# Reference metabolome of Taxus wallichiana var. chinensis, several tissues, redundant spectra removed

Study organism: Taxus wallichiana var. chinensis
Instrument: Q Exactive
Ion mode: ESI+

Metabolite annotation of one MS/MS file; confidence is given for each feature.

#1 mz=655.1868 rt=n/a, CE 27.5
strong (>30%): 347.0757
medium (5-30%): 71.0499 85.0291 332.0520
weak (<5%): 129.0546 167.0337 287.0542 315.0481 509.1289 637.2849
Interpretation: Ion formula C29H35O17+; adduct and structure open.
Peak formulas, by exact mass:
71.0499 C4H7O+
85.0291 C4H5O2+
347.0757 C17H15O8+

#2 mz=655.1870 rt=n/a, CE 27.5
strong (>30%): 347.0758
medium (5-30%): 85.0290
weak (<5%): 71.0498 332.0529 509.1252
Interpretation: Ion formula C29H35O17+; adduct and structure open.
Peak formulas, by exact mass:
71.0498 C4H7O+
85.0290 C4H5O2+
347.0758 C17H15O8+

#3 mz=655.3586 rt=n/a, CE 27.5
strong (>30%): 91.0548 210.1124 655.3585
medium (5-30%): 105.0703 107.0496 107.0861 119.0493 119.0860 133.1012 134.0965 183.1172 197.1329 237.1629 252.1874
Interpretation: Ion formula C36H51N2O9+; adduct and structure open.
Peak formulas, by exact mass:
91.0548 C7H7+
105.0703 C8H9+
107.0496 C7H7O+
107.0861 C8H11+
119.0493 C8H7O+
119.0860 C9H11+
133.1012 C10H13+
134.0965 C9H12N+
183.1172 C14H15+
197.1329 C15H17+
210.1124 C11H16NO3+
655.3585 precursor

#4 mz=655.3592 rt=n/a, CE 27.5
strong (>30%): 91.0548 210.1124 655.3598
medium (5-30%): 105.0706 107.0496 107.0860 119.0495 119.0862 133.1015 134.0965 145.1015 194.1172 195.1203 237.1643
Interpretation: Ion formula C36H51N2O9+; adduct and structure open.
Peak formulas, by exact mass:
91.0548 C7H7+
105.0706 C8H9+
107.0496 C7H7O+
107.0860 C8H11+
119.0495 C8H7O+
119.0862 C9H11+
133.1015 C10H13+
134.0965 C9H12N+
145.1015 C11H13+
194.1172 C11H16NO2+
210.1124 C11H16NO3+
237.1643 C18H21+
655.3598 precursor

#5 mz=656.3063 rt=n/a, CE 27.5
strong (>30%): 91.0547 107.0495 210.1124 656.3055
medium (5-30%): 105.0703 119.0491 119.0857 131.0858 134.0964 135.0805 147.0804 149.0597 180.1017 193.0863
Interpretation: Ion formula C35H46NO11+; adduct and structure open.
Peak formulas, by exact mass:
91.0547 C7H7+
105.0703 C8H9+
107.0495 C7H7O+
119.0491 C8H7O+
119.0857 C9H11+
131.0858 C10H11+
134.0964 C9H12N+
135.0805 C9H11O+
147.0804 C10H11O+
149.0597 C9H9O2+
180.1017 C10H14NO2+
193.0863 C11H13O3+
210.1124 C11H16NO3+
656.3055 precursor

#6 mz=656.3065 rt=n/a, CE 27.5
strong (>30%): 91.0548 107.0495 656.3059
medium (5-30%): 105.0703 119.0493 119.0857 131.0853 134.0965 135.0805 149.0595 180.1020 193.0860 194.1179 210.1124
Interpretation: Ion formula C35H46NO11+; adduct and structure open.
Peak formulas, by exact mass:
91.0548 C7H7+
105.0703 C8H9+
107.0495 C7H7O+
119.0493 C8H7O+
119.0857 C9H11+
131.0853 C10H11+
134.0965 C9H12N+
135.0805 C9H11O+
149.0595 C9H9O2+
180.1020 C10H14NO2+
193.0860 C11H13O3+
194.1179 C11H16NO2+
210.1124 C11H16NO3+
656.3059 precursor

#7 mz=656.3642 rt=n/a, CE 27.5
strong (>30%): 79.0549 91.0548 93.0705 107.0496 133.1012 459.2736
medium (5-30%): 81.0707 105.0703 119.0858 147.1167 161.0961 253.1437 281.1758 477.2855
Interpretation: C33H54NO12+; most likely C33H50O12 as [M+NH4]+. No structure assigned.
Peak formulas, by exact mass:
79.0549 C6H7+
81.0707 C6H9+
91.0548 C7H7+
93.0705 C7H9+
105.0703 C8H9+
107.0496 C7H7O+
119.0858 C9H11+
133.1012 C10H13+
147.1167 C11H15+
161.0961 C11H13O+
253.1437 C14H21O4+
281.1758 C16H25O4+
459.2736 C27H39O6+
477.2855 C27H41O7+

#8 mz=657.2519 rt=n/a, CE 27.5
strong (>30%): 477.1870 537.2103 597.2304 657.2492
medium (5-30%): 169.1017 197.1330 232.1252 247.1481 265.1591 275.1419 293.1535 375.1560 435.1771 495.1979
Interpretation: C32H42NaO13+; most likely C32H42O13 as [M+Na]+. No structure assigned.
Chance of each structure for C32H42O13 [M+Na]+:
C=C(C)C1C=CC(OC(C)=O)C2(COC(C)=O)C(OC(C)=O)C3C(OC(C)=O)C(C)CC3(OC(C)=O)C(=O)C(C)(OC(C)=O)C12 (in silico) (0.06)
CC(=O)OCC1=CC(OC(C)=O)C2CC(OC(C)=O)C(C)=C(C(OC(C)=O)C(OC(C)=O)=C(C)C(OC(C)=O)CC1=O)C2(C)C (in silico) (0.04)
CC(=O)OCC1=CC(=O)C2CC(OC(C)=O)C(C)=C(C(OC(C)=O)C(OC(C)=O)=C(C)C(OC(C)=O)CC1OC(C)=O)C2(C)C (in silico) (0.03)
none of these (0.87)
Peak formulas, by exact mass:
169.1017 C13H13+
197.1330 C15H17+
232.1252 C18H16+•
247.1481 C19H19+
265.1591 C19H21O+
293.1535 C20H21O2+
375.1560 C22H24NaO4+
435.1771 C24H28NaO6+
495.1979 C26H32NaO8+
537.2103 C28H34NaO9+
597.2304 C30H38NaO11+ loss of C2H4O2
657.2492 precursor

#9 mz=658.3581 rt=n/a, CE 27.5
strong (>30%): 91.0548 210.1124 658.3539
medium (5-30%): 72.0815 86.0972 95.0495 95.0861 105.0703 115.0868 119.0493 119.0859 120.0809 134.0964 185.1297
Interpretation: Ion formula C36H52NO10+; adduct and structure open.
Peak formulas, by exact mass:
72.0815 C4H10N+
86.0972 C5H12N+
91.0548 C7H7+
95.0495 C6H7O+
95.0861 C7H11+
105.0703 C8H9+
119.0493 C8H7O+
119.0859 C9H11+
120.0809 C8H10N+
134.0964 C9H12N+
210.1124 C11H16NO3+
658.3539 precursor

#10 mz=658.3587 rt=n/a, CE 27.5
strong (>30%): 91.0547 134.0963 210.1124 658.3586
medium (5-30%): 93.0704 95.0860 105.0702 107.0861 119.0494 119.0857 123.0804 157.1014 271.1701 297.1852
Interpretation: Ion formula C36H52NO10+; adduct and structure open.
Peak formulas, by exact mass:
91.0547 C7H7+
93.0704 C7H9+
95.0860 C7H11+
105.0702 C8H9+
107.0861 C8H11+
119.0494 C8H7O+
119.0857 C9H11+
123.0804 C8H11O+
134.0963 C9H12N+
157.1014 C12H13+
210.1124 C11H16NO3+
271.1701 C18H23O2+
297.1852 C20H25O2+
658.3586 precursor

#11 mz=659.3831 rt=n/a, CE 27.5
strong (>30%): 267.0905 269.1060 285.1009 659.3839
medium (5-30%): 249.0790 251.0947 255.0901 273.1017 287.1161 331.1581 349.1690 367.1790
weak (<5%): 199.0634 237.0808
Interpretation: No annotation.

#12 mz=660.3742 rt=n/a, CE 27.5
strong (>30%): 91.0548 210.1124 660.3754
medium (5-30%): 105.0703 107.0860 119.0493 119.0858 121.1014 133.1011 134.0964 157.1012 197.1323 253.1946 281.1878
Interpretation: Ion formula C36H54NO10+; adduct and structure open. Likely class: Prenol lipids.
Peak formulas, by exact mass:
91.0548 C7H7+
105.0703 C8H9+
107.0860 C8H11+
119.0493 C8H7O+
119.0858 C9H11+
121.1014 C9H13+
133.1011 C10H13+
134.0964 C9H12N+
157.1012 C12H13+
197.1323 C15H17+
210.1124 C11H16NO3+
253.1946 C19H25+
660.3754 precursor

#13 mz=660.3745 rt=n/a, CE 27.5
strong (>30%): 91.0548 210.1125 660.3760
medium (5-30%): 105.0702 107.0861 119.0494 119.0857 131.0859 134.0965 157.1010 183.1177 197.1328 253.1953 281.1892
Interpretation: Ion formula C36H54NO10+; adduct and structure open. Likely class: Prenol lipids.
Peak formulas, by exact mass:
91.0548 C7H7+
105.0702 C8H9+
107.0861 C8H11+
119.0494 C8H7O+
119.0857 C9H11+
131.0859 C10H11+
134.0965 C9H12N+
157.1010 C12H13+
183.1177 C14H15+
197.1328 C15H17+
210.1125 C11H16NO3+
253.1953 C19H25+
281.1892 C20H25O+
660.3760 precursor

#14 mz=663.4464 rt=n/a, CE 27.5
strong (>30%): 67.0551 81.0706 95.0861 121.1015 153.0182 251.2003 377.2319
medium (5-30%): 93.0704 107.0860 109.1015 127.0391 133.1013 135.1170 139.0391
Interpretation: Ion formula C38H63O9+; adduct and structure open.
Peak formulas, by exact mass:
67.0551 C5H7+
81.0706 C6H9+
93.0704 C7H9+
95.0861 C7H11+
107.0860 C8H11+
109.1015 C8H13+
121.1015 C9H13+
127.0391 C6H7O3+
133.1013 C10H13+
135.1170 C10H15+
139.0391 C7H7O3+
153.0182 C7H5O4+
251.2003 C16H27O2+
377.2319 C22H33O5+

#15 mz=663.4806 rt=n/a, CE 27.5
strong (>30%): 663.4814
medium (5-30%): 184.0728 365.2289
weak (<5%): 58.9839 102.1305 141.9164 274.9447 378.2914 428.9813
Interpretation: Unknown.

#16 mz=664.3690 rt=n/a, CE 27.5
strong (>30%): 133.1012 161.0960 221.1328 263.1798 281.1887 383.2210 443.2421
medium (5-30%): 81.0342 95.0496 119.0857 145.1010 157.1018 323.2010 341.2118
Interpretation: C35H54NO11+; most likely C35H50O11 as [M+NH4]+. No structure assigned.
Peak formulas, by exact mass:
81.0342 C5H5O+
95.0496 C6H7O+
119.0857 C9H11+
133.1012 C10H13+
145.1010 C11H13+
157.1018 C12H13+
161.0960 C11H13O+
221.1328 C17H17+
263.1798 C20H23+
323.2010 C22H27O2+
341.2118 C22H29O3+
383.2210 C24H31O4+
443.2421 C26H35O6+

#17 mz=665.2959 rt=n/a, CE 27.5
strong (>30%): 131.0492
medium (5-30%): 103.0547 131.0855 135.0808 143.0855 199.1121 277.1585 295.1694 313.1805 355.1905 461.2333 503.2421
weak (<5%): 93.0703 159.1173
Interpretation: Ion formula C37H45O11+; adduct and structure open.
Peak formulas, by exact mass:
103.0547 C8H7+
131.0492 C9H7O+
131.0855 C10H11+
135.0808 C9H11O+
143.0855 C11H11+
199.1121 C14H15O+
277.1585 C20H21O+
295.1694 C20H23O2+
313.1805 C20H25O3+
355.1905 C22H27O4+
461.2333 C29H33O5+
503.2421 C31H35O6+

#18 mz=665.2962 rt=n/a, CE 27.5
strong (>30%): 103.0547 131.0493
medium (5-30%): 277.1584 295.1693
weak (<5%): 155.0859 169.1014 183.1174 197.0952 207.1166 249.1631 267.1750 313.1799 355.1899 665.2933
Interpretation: Ion formula C37H45O11+; adduct and structure open.
Peak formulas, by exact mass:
103.0547 C8H7+
131.0493 C9H7O+
277.1584 C20H21O+
295.1693 C20H23O2+
665.2933 precursor

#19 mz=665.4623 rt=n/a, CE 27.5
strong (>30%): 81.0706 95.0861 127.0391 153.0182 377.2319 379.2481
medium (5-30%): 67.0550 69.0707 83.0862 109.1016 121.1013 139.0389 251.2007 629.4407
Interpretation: C38H65O9+; most likely C38H64O9 as [M+H]+. No structure assigned.
Peak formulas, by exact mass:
67.0550 C5H7+
69.0707 C5H9+
81.0706 C6H9+
83.0862 C6H11+
95.0861 C7H11+
109.1016 C8H13+
121.1013 C9H13+
127.0391 C6H7O3+
139.0389 C7H7O3+
153.0182 C7H5O4+
251.2007 C16H27O2+
377.2319 C22H33O5+
379.2481 C22H35O5+
629.4407 C38H61O7+ loss of 2 H2O

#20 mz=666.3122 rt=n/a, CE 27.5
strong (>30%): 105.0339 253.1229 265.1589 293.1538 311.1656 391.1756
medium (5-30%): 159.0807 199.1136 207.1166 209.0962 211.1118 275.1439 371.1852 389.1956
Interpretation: C33H48NO13+; most likely C33H44O13 as [M+NH4]+. No structure assigned. Likely class: Prenol lipids.
Peak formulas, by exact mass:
105.0339 C7H5O+
159.0807 C11H11O+
207.1166 C16H15+
209.0962 C15H13O+
211.1118 C15H15O+
253.1229 C17H17O2+
265.1589 C19H21O+
275.1439 C20H19O+
293.1538 C20H21O2+
371.1852 C22H27O5+
389.1956 C22H29O6+
391.1756 C21H27O7+

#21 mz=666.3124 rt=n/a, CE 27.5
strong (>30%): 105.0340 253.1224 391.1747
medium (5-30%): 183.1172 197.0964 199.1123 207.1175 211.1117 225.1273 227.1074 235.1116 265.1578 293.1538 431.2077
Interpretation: C33H48NO13+; most likely C33H44O13 as [M+NH4]+. No structure assigned.
Peak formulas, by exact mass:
105.0340 C7H5O+
183.1172 C14H15+
197.0964 C14H13O+
199.1123 C14H15O+
207.1175 C16H15+
211.1117 C15H15O+
225.1273 C16H17O+
227.1074 C15H15O2+
235.1116 C17H15O+
253.1224 C17H17O2+
293.1538 C20H21O2+
391.1747 C21H27O7+
431.2077 C24H31O7+

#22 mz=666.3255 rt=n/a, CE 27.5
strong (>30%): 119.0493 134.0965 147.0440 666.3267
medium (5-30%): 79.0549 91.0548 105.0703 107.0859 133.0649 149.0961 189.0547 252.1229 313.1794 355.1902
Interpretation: C37H48NO10+; most likely C37H47NO10 as [M+H]+. No structure assigned.
Peak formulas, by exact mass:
79.0549 C6H7+
91.0548 C7H7+
105.0703 C8H9+
107.0859 C8H11+
119.0493 C8H7O+
133.0649 C9H9O+
134.0965 C9H12N+
147.0440 C9H7O2+
149.0961 C10H13O+
189.0547 C11H9O3+
252.1229 C13H18NO4+
313.1794 C20H25O3+
355.1902 C22H27O4+
666.3267 precursor

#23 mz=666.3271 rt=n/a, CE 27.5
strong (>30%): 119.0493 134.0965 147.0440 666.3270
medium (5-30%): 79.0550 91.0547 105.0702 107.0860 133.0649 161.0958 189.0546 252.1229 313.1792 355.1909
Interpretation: C37H48NO10+; most likely C37H47NO10 as [M+H]+. No structure assigned.
Peak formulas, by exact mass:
79.0550 C6H7+
91.0547 C7H7+
105.0702 C8H9+
107.0860 C8H11+
119.0493 C8H7O+
133.0649 C9H9O+
134.0965 C9H12N+
147.0440 C9H7O2+
161.0958 C11H13O+
189.0546 C11H9O3+
252.1229 C13H18NO4+
313.1792 C20H25O3+
355.1909 C22H27O4+
666.3270 precursor

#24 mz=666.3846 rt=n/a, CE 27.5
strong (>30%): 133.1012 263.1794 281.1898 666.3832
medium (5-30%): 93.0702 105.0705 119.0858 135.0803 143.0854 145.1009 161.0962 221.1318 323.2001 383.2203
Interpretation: C35H56NO11+; most likely C35H52O11 as [M+NH4]+. No structure assigned. Likely class: Prenol lipids.
Peak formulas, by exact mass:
93.0702 C7H9+
105.0705 C8H9+
119.0858 C9H11+
133.1012 C10H13+
135.0803 C9H11O+
143.0854 C11H11+
145.1009 C11H13+
161.0962 C11H13O+
221.1318 C17H17+
263.1794 C20H23+
281.1898 C20H25O+
323.2001 C22H27O2+
666.3832 precursor

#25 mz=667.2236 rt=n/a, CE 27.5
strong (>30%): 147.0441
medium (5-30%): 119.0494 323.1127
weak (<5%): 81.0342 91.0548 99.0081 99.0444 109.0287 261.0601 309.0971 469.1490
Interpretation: Ion formula C31H39O16+; adduct and structure open.
Peak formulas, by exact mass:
81.0342 C5H5O+
109.0287 C6H5O2+
119.0494 C8H7O+
147.0441 C9H7O2+
323.1127 C16H19O7+

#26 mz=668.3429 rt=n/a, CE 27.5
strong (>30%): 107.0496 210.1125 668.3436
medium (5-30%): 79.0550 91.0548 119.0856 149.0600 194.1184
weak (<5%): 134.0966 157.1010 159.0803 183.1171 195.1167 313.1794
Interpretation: C37H50NO10+; most likely C37H49NO10 as [M+H]+. No structure assigned.
Chance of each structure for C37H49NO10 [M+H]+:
C=C1C(OC(=O)C(O)C(c2ccccc2)N(C)C)CC(OC(C)=O)C2(C)C1CC1CC(=O)C(C)=C(C(OC(C)=O)C2OC(C)=O)C1(C)C (0.10)
2'-Hyddroxytaxine II, C=C1C(OC(=O)C(O)C(c2ccccc2)N(C)C)CCC2(C)C(OC(C)=O)C(OC(C)=O)C3=C(C)C(=O)CC(C(OC(C)=O)C12)C3(C)C (0.04)
none of these (0.86)
Peak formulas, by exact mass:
79.0550 C6H7+
91.0548 C7H7+
107.0496 C7H7O+
119.0856 C9H11+
134.0966 C9H12N+
149.0600 C9H9O2+
157.1010 C12H13+
159.0803 C11H11O+
183.1171 C14H15+
194.1184 C11H16NO2+
195.1167 C15H15+
210.1125 C11H16NO3+
313.1794 C20H25O3+
668.3436 precursor

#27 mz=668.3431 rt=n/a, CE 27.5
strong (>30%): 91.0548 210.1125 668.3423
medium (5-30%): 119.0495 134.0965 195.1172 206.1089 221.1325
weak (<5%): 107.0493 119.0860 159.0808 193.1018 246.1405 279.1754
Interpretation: Ion formula C37H50NO10+; adduct and structure open.
Peak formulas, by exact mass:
91.0548 C7H7+
107.0493 C7H7O+
119.0495 C8H7O+
119.0860 C9H11+
134.0965 C9H12N+
195.1172 C15H15+
210.1125 C11H16NO3+
221.1325 C17H17+
279.1754 C20H23O+
668.3423 precursor

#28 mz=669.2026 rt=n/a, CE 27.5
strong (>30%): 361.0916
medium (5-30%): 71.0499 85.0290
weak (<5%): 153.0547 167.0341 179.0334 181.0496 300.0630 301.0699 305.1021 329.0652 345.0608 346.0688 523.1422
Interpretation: C30H37O17+; most likely C30H36O17 as [M+H]+. No structure assigned. Likely class: Flavonoids.
Peak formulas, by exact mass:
71.0499 C4H7O+
85.0290 C4H5O2+
153.0547 C8H9O3+
361.0916 C18H17O8+

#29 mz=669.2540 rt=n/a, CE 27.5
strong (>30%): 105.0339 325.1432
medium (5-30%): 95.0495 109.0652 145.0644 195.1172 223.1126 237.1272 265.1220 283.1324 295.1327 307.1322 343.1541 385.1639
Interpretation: Ion formula C35H41O13+; adduct and structure open.
Peak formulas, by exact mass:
95.0495 C6H7O+
105.0339 C7H5O+
109.0652 C7H9O+
145.0644 C10H9O+
195.1172 C15H15+
223.1126 C16H15O+
237.1272 C17H17O+
265.1220 C18H17O2+
283.1324 C18H19O3+
295.1327 C19H19O3+
307.1322 C20H19O3+
325.1432 C20H21O4+
343.1541 C20H23O5+
385.1639 C22H25O6+

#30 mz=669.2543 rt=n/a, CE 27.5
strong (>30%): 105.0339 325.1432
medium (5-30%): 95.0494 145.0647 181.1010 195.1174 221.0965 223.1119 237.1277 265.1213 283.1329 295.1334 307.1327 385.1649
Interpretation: Ion formula C35H41O13+; adduct and structure open.
Peak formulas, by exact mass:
95.0494 C6H7O+
105.0339 C7H5O+
145.0647 C10H9O+
181.1010 C14H13+
195.1174 C15H15+
221.0965 C16H13O+
223.1119 C16H15O+
237.1277 C17H17O+
283.1329 C18H19O3+
295.1334 C19H19O3+
307.1327 C20H19O3+
325.1432 C20H21O4+
385.1649 C22H25O6+

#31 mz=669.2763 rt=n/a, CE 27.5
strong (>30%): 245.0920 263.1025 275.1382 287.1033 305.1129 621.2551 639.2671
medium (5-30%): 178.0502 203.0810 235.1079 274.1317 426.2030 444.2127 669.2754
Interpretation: Best formula C32H35F3N8O5 as [M+H]+; not identified further.
Peak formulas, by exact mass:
621.2551 C31H32F3N8O3+ loss of CH4O2
639.2671 C31H34F3N8O4+ loss of CH2O
669.2754 precursor

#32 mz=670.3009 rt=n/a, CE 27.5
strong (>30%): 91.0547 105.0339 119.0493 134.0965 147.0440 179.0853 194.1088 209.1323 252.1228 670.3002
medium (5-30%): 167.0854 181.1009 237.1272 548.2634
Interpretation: Ion formula C39H44NO9+; adduct and structure open.
Peak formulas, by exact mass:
91.0547 C7H7+
105.0339 C7H5O+
119.0493 C8H7O+
134.0965 C9H12N+
147.0440 C9H7O2+
167.0854 C13H11+
179.0853 C14H11+
181.1009 C14H13+
194.1088 C15H14+•
209.1323 C16H17+
237.1272 C17H17O+
252.1228 C13H18NO4+
548.2634 C32H38NO7+
670.3002 precursor

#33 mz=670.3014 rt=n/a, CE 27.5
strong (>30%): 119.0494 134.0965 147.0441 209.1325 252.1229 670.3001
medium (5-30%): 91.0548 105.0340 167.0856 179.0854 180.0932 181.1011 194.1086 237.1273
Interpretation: Ion formula C39H44NO9+; adduct and structure open.
Peak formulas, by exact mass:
91.0548 C7H7+
105.0340 C7H5O+
119.0494 C8H7O+
134.0965 C9H12N+
147.0441 C9H7O2+
167.0856 C13H11+
179.0854 C14H11+
180.0932 C14H12+•
181.1011 C14H13+
194.1086 C15H14+•
209.1325 C16H17+
237.1273 C17H17O+
252.1229 C13H18NO4+
670.3001 precursor
